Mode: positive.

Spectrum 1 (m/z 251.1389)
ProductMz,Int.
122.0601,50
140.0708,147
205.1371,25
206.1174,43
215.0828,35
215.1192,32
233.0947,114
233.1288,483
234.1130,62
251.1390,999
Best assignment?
Ion C13H19N2O3+, likely [M+H]+ of C13H18N2O3; structure open. (p = 0.76). RT = 2.7 min.
Peaks: 122.0601 C7H8NO+; 140.0708 C7H10NO2+; 206.1174 C12H16NO2+ (loss of CH3NO); 233.1288 C13H17N2O2+ (loss of H2O); 234.1130 C13H16NO3+ (loss of NH3); 251.1390 precursor

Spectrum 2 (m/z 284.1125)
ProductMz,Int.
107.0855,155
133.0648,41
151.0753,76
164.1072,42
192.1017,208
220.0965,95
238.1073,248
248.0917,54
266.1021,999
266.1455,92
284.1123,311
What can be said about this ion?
Ion C13H18NO6+, likely [M+H]+ of C13H17NO6; structure open. (p = 0.95). RT = 3.1 min.
Peaks: 107.0855 C8H11+; 133.0648 C9H9O+; 151.0753 C9H11O2+; 164.1072 C10H14NO+; 192.1017 C11H14NO2+ (loss of C2H4O4); 220.0965 C12H14NO3+ (loss of CH2O2 + H2O); 238.1073 C12H16NO4+ (loss of CH2O2); 248.0917 C13H14NO4+ (loss of 2 H2O); 266.1021 C13H16NO5+ (loss of H2O); 284.1123 precursor

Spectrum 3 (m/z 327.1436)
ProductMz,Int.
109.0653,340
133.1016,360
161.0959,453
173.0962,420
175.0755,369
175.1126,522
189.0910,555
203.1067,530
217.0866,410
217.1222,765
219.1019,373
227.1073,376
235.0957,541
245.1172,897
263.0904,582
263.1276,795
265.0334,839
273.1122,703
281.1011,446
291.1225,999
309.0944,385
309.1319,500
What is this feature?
Composition C16H23O7+; not identified further. This ion alone may not settle the call. (p = 0.92). RT = 4.1 min.
Peaks: 109.0653 C7H9O+; 133.1016 C10H13+; 161.0959 C11H13O+; 173.0962 C12H13O+; 175.0755 C11H11O2+; 175.1126 C12H15O+; 189.0910 C12H13O2+; 203.1067 C13H15O2+; 217.0866 C13H13O3+; 217.1222 C14H17O2+; 219.1019 C13H15O3+; 227.1073 C15H15O2+; 235.0957 C13H15O4+ (loss of C3H8O3); 245.1172 C15H17O3+ (loss of CH6O4); 263.1276 C15H19O4+ (loss of CH2O2 + H2O); 273.1122 C16H17O4+ (loss of 3 H2O); 281.1011 C14H17O6+ (loss of C2H6O); 291.1225 C16H19O5+ (loss of 2 H2O)

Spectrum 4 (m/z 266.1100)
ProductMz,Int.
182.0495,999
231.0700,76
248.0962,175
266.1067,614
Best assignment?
No confident match or formula. RT = 4.6 min

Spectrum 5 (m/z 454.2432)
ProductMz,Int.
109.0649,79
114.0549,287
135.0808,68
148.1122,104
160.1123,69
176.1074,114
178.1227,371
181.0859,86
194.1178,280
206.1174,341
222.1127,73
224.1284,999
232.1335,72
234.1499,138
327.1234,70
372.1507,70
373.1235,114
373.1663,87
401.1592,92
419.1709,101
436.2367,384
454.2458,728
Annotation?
Composition C23H36NO8+; not identified further. (p = 0.93). RT = 5.0 min.
Peaks: 109.0649 C7H9O+; 114.0549 C5H8NO2+; 135.0808 C9H11O+; 148.1122 C10H14N+; 160.1123 C11H14N+; 176.1074 C11H14NO+; 178.1227 C11H16NO+; 181.0859 C10H13O3+; 194.1178 C11H16NO2+; 206.1174 C12H16NO2+; 222.1127 C12H16NO3+; 224.1284 C12H18NO3+; 232.1335 C14H18NO2+; 234.1499 C14H20NO2+; 454.2458 precursor

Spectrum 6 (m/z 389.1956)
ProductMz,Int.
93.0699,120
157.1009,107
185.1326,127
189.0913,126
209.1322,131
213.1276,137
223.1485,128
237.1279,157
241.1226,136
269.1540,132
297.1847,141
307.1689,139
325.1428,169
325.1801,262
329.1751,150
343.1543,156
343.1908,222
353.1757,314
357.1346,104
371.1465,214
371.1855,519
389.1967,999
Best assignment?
Composition C22H29O6+; not identified further. (p = 1.00). RT = 6.8 min.
Peaks: 93.0699 C7H9+; 157.1009 C12H13+; 185.1326 C14H17+; 189.0913 C12H13O2+; 209.1322 C16H17+; 213.1276 C15H17O+; 223.1485 C17H19+; 237.1279 C17H17O+; 241.1226 C16H17O2+; 269.1540 C18H21O2+; 297.1847 C20H25O2+ (loss of C2H4O4); 307.1689 C21H23O2+ (loss of CH6O4); 325.1428 C20H21O4+ (loss of C2H8O2); 325.1801 C21H25O3+ (loss of CH2O2 + H2O); 329.1751 C20H25O4+ (loss of C2H4O2); 343.1543 C20H23O5+ (loss of C2H6O); 343.1908 C21H27O4+ (loss of CH2O2); 353.1757 C22H25O4+ (loss of 2 H2O); 371.1855 C22H27O5+ (loss of H2O); 389.1967 precursor

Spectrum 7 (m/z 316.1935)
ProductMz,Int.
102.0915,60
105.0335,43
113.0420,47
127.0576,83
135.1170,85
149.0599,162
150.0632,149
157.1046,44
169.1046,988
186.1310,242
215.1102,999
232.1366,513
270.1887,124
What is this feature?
Ion C16H30NO3S+, likely [M+H]+ of C16H29NO3S; structure open. (p = 0.94). RT = 9.9 min.
Peaks: 102.0915 C5H12NO+; 105.0335 C7H5O+; 113.0420 C6H9S+; 127.0576 C7H11S+; 135.1170 C10H15+; 149.0599 C9H9O2+; 157.1046 C9H17S+; 169.1046 C10H17S+; 186.1310 C10H20NS+; 215.1102 C11H19O2S+; 232.1366 C11H22NO2S+ (loss of C5H8O); 270.1887 C15H28NOS+ (loss of CH2O2)

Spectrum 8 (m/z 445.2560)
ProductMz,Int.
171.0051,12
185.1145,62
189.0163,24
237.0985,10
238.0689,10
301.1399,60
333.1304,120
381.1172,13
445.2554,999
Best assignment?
Ion C24H38NaO6+, likely [M+Na]+ of C24H38O6; structure open. (p = 0.98). RT = 10.5 min.
Peaks: 185.1145 C8H18NaO3+; 189.0163 C8H6NaO4+; 333.1304 C16H22NaO6+; 445.2554 precursor

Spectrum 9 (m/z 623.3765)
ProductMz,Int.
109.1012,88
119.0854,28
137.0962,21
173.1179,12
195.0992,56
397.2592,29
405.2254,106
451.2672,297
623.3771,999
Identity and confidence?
Ion C32H56NaO10+, likely [M+Na]+ of C32H56O10; structure open. (p = 0.97). RT = 10.8 min.
Peaks: 109.1012 C8H13+; 119.0854 C9H11+; 137.0962 C9H13O+; 173.1179 C9H17O3+; 195.0992 C9H16NaO3+; 397.2592 C22H37O6+; 405.2254 C21H34NaO6+; 451.2672 C23H40NaO7+; 623.3771 precursor

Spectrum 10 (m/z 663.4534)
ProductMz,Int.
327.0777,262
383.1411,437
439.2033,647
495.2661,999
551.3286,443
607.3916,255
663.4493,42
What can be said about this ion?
Composition C42H64O4P+; not identified further. (p = 0.99). RT = 11.5 min.
Peaks: 327.0777 C18H16O4P+; 383.1411 C22H24O4P+; 439.2033 C26H32O4P+; 495.2661 C30H40O4P+; 551.3286 C34H48O4P+; 607.3916 C38H56O4P+ (loss of C4H8); 663.4493 precursor

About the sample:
Source given for the study: environmental samples
Acquired on: Q Exactive
Run details: method: C18 reverse phase, positive ESI, Q Exactive; extract: PPL solid-phase extraction, methanol elution; material: seawater dissolved organic matter; latitude and longitude as deposited: 34.85 N, 121.54 W
Title: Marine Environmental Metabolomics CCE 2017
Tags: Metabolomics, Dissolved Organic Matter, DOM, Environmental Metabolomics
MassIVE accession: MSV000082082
